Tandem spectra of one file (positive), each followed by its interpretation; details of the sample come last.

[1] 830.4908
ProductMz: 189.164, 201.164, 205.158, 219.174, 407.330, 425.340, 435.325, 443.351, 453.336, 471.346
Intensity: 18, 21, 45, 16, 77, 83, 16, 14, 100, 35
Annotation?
Ion C42H72NO15+, likely [M+NH4]+ of C42H68O15; structure open. Estimated probability 0.96. RT = 353 s.
Fragment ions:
  471.346: C30H47O4+
  453.336: C30H45O3+
  443.351: C29H47O3+
  435.325: C30H43O2+
  425.340: C29H45O2+
  407.330: C29H43O+
  219.174: C15H23O+
  205.158: C14H21O+
  201.164: C15H21+
  189.164: C14H21+
Structure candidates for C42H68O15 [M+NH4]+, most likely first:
  CC1(C)CCC2(C(=O)OC3OC(CO)C(O)C(O)C3OC3OC(CO)C(O)C(O)C3O)CCC3(C)C(=CCC4C5(C)CC(O)C(O)C(C)(C)C5CCC43C)C2C1O 9%
  CC1CCC2(C(=O)OC3OC(COC4OC(CO)C(O)C(O)C4O)C(O)C(O)C3O)CCC3(C)C(=CCC4C5(C)CC(O)C(O)C(C)(C)C5CCC43C)C2C1(C)O (in silico) 5%
  none of these 86%

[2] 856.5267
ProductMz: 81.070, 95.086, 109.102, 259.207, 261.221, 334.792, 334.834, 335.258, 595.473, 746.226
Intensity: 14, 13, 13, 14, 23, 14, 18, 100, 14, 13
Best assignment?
Head-group and chain ions give sulfoquinovosyldiacylglycerol: SQDG 18:3_18:3, C45H74O12S, [M+NH4]+. Double-bond positions are not determined. RT = 377 s.
Fragment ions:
  595.473: C39H63O4+
  335.258: C21H35O3+
  261.221: C18H29O+
  109.102: C8H13+
  95.086: C7H11+
  81.070: C6H9+

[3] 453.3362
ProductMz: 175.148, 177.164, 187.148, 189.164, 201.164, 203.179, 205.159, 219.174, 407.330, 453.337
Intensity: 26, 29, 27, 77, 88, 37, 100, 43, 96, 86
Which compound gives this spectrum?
Composition C30H45O3+; not identified further. Estimated probability 1.00. RT = 387 s.
Fragment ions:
  453.337: precursor
  407.330: C29H43O+ (CH2O2 lost)
  219.174: C15H23O+
  205.159: C14H21O+
  203.179: C15H23+
  201.164: C15H21+
  189.164: C14H21+
  187.148: C14H19+
  177.164: C13H21+
  175.148: C13H19+

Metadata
Sample origin: Lithospermum caroliniense
MS platform: Orbitrap Fusion
Setting: botanical garden, adult live plants
Material: leaf
Study: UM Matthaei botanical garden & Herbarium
